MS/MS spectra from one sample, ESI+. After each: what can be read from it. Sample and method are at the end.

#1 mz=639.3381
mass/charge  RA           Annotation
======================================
52.9155      32
85.0288      515          C4H5O2+
91.0391      55           C3H7O3+
97.0286      111          C5H5O2+
109.0282     76           C6H5O2+
127.0390     308          C6H7O3+
145.0496     416
145.1008     80           C11H13+
159.1157     64           C12H15+
163.0599     83           C6H11O5+
203.1438     50           C14H19O+
213.1638     60           C16H21+
215.1432     54           C15H19O+
223.1473     55           C17H19+
253.1945     89           C19H25+
279.2098     156          C21H27+
297.2211     999          C21H29O+
315.2315     323          C21H31O2+
337.0786     62
385.9568     47
576.3675     46
626.4569     50
Call: Composition C33H51O12+; not identified further. It comes off at 5.1 min.

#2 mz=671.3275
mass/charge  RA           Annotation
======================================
69.0341      30
85.0289      308          C4H5O2+
95.0861      30
97.0286      99           C5H5O2+
109.0286     38
127.0390     147          C6H7O3+
131.0857     27
145.0494     184
147.1164     27
157.1010     33
159.1164     35
163.0596     30
177.0543     22
182.9606     20
197.1320     45           C15H17+
211.1483     64           C16H19+
213.1634     206          C16H21+
229.1583     22
231.1739     47           C16H23O+
251.1776     24
293.1907     29
311.2010     66           C21H27O2+
329.2106     598          C21H29O3+
337.0506     35
347.2212     999          C21H31O4+
472.1144     24
509.2746     53           C27H41O9+
632.8218     21
Call: Likely formula C33H50O14 ([M+H]+, ion C33H51O14+). It comes off at 5.0 min.

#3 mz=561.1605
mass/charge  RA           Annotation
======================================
78.9885      28
163.0389     368          C9H7O3+
175.0384     265          C10H7O3+
207.0648     999          C11H11O4+
211.9069     30
219.1744     33
229.9030     28
393.8963     30
406.4997     32
530.6062     34
Call: Likely formula C27H28O13 ([M+H]+, ion C27H29O13+). Class: Organooxygen compounds. It comes off at 5.0 min.
Ranked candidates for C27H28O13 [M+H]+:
5-O-caffeoyl-4-O-sinapoylquinic acid, COc1cc(C=CC(=O)OC2C(O)CC(O)(C(=O)O)CC2OC(=O)C=Cc2ccc(O)c(O)c2)cc(OC)c1O 19%
COc1cc(C=CC(=O)OC2(C(=O)O)CC(O)C(O)C(OC(=O)C=Cc3ccc(O)c(O)c3)C2)cc(OC)c1O 11%
COc1cc(C=CC(=O)OC2CC(O)(C(=O)O)CC(O)C2OC(=O)C=Cc2ccc(O)c(O)c2)cc(OC)c1O (in silico) 10%
COc1cc(C=CC(=O)OC2CC(O)(C(=O)O)CC(OC(=O)C=Cc3ccc(O)c(O)c3)C2O)cc(OC)c1O (in silico) 4%
something else 56%

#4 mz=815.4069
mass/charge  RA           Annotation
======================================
69.0341      110          C4H5O+
85.0289      127          C4H5O2+
95.0494      119          C6H7O+
97.0287      32           C5H5O2+
97.0651      155          C6H9O+
113.0598     431          C6H9O2+
115.0754     22
127.0386     43
133.1015     21
145.0493     131
145.0857     42           C7H13O3+
157.1013     20
159.1167     33
163.0600     39           C6H11O5+
183.1165     21
197.1326     26
211.1480     66
213.1634     393
231.1739     77
239.0910     33
251.1791     26
257.1009     23           C12H17O6+
285.1840     21
311.2010     76           C21H27O2+
329.2101     450          C21H29O3+
347.2211     999          C21H31O4+
491.2997     47
Call: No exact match. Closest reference: Echujin, COC1CC(OC2CCC3(C)C(CCC4C3CCC3(C)C(C5=CC(=O)OC5)CCC43O)C2)OC(C)C1OC1OC(COC2OC(CO)C(O)C(O)C2O)C(O)C(O)C1O ([M+H]+ 843.4373), shifted by -28.0313 (-C2H4). 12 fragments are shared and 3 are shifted. Likely C40H62O17, observed as [M+H]+. The scaffold is a hypothesis. It comes off at 4.9 min.

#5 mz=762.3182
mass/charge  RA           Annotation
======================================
85.0289      33
93.0337      21
133.0644     39
145.0493     21
149.0592     61           C9H9O2+
153.0908     44           C9H13O2+
161.0601     34
163.0388     42           C9H7O3+
167.0692     41           C9H11O3+
177.0544     150          C10H9O3+
181.0854     118          C10H13O3+
191.0700     40           C11H11O3+
193.0856     999          C11H13O3+
195.0649     48           C10H11O4+
209.0805     994          C11H13O4+
221.0798     37
305.1026     26
334.2745     32
341.1223     28
353.1402     25
373.1656     59           C21H25O6+
Call: Likely formula C34H48O18 ([M+NH4]+, ion C34H52NO18+). It comes off at 5.1 min.

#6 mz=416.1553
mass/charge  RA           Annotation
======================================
69.0340      112          C4H5O+
73.0290      49           C3H5O2+
81.0340      105          C5H5O+
85.0288      811          C4H5O2+
87.0081      94           C3H3O3+
97.0287      213          C5H5O2+
99.0443      109          C5H7O2+
105.0186     348          C3H5O4+
108.0448     74
109.0285     291          C6H5O2+
126.0548     80
127.0390     999          C6H7O3+
129.0183     42           C5H5O4+
137.0597     72           C8H9O2+
145.0493     489
147.0291     69           C5H7O5+
151.0751     316          C9H11O2+
159.0288     327          C6H7O5+
163.0752     45           C10H11O2+
175.0751     52           C11H11O2+
212.8900     47
230.0649     61           C9H12NO6+
231.0491     211          C9H11O7+
241.0847     41           C15H13O3+
259.0959     40
337.0384     46
337.0717     46
337.1049     51
Call: Likely formula C18H22O10 ([M+NH4]+, ion C18H26NO10+). It comes off at 5.2 min.

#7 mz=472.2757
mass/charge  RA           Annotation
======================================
61.0292      25
69.0342      42           C4H5O+
71.0866      20
85.0288      934          C4H5O2+
91.0397      75           C3H7O3+
97.0286      241          C5H5O2+
99.0445      35
109.0287     45           C6H5O2+
127.0389     375          C6H7O3+
145.0493     999
163.0598     352          C6H11O5+
293.1959     33
331.1278     123
364.2720     29
Call: Likely formula C20H38O11 ([M+NH4]+, ion C20H42NO11+). Class: Fatty Acyls. It comes off at 4.9 min.
Ranked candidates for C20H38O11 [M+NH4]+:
CCCCCCCCOC1OC(CO)C(OC2OC(CO)C(O)C(O)C2O)C(O)C1O 18%
something else 82%

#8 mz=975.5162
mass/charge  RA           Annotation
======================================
85.0289      727          C4H5O2+
91.0396      48           C3H7O3+
95.0861      40
97.0285      191          C5H5O2+
99.0443      46           C5H7O2+
109.1013     72           C8H13+
127.0390     378          C6H7O3+
145.0494     999
149.1323     105          C11H17+
163.0597     443          C6H11O5+
163.1478     35
177.1637     73           C13H21+
189.1634     111          C14H21+
201.1631     59           C15H21+
203.1795     127          C15H23+
205.1591     61           C14H21O+
207.1741     160          C14H23O+
215.1789     52           C16H23+
219.1735     49           C15H23O+
221.1882     42
277.1778     40
325.1126     154          C12H21O10+
407.3296     122          C29H43O+
425.3400     186          C29H45O2+
435.3251     43           C30H43O2+
441.3353     77           C29H45O3+
453.3355     604          C30H45O3+
471.3445     178          C30H47O4+
Call: Composition C48H79O20+; not identified further. Class: Prenol lipids. It comes off at 4.9 min.

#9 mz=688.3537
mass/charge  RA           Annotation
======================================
85.0288      195          C4H5O2+
97.0287      48           C5H5O2+
127.0390     92           C6H7O3+
145.0493     157
163.0598     38           C6H11O5+
211.1475     33
213.1635     80
231.1739     38
311.1999     28           C21H27O2+
329.2105     399          C21H29O3+
347.2211     999          C21H31O4+
509.2738     82
Call: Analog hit: Xysmalorin | CC12CCC(OC3OC(CO)C(O)C(O)C3OC3OC(CO)C(O)C(O)C3O)CC1=CCC1C2CCC2(C)C(C3=CC(=O)OC3)CCC12O | [M+NH4]+ | delta -26.0157 | -C2H2. (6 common, 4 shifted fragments) Ion C33H54NO14+, neutral C33H50O14. The formula is firmer than the structure. It comes off at 5.0 min.

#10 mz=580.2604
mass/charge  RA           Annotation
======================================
85.0289      238          C4H5O2+
91.0394      22
97.0287      58           C5H5O2+
109.0286     23
127.0390     97           C6H7O3+
145.0494     178
163.0598     39
163.0751     37
180.0779     130          C10H12O3+•
193.0857     69           C11H13O3+
195.1013     423          C11H15O3+
203.1794     22
207.1024     36
221.1170     70           C13H17O3+
239.1274     999          C13H19O4+
Call: Likely formula C25H38O14 ([M+NH4]+, ion C25H42NO14+). It comes off at 5.0 min.

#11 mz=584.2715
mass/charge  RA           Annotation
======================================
52.0499      22
167.0701     564          C9H11O3+
173.0956     97           C12H13O+
181.0857     512          C10H13O3+
184.0729     165          C9H12O4+•
187.1082     31
195.1016     60           C11H15O3+
201.0907     999          C13H13O2+
231.7793     32
233.1166     983          C14H17O3+
278.7173     33
355.1511     34
358.7692     35
387.1790     534          C22H27O6+
437.0136     37
584.2739     159          C28H42NO12+ (precursor)
Call: Likely formula C28H38O12 ([M+NH4]+, ion C28H42NO12+). Class: Lignan glycosides. It comes off at 5.1 min.
Ranked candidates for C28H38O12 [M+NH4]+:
COc1cc(C2OC(c3cc(OC)c(OC4OC(CO)C(O)C(O)C4O)c(OC)c3)C(C)C2C)cc(OC)c1O (in silico) 14%
something else 86%

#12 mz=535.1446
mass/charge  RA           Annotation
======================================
85.0289      38
97.0286      23
105.0185     27
109.0286     27
127.0390     50           C6H7O3+
145.0281     29
159.0288     24
163.0387     999          C9H7O3+
177.0540     36
181.0493     635          C9H9O4+
287.0545     419          C15H11O6+
319.0805     20
337.0913     61           C16H17O8+
517.1353     26
Call: Likely formula C25H26O13 ([M+H]+, ion C25H27O13+). It comes off at 5.0 min.

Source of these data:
Organism: Pachypodium succulentum
Mass spectrometer: Orbitrap Fusion
Study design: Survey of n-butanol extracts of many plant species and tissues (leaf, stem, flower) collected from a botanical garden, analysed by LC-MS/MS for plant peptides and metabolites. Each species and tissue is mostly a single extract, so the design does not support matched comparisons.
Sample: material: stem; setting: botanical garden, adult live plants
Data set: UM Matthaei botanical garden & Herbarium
Keywords: Plant peptides
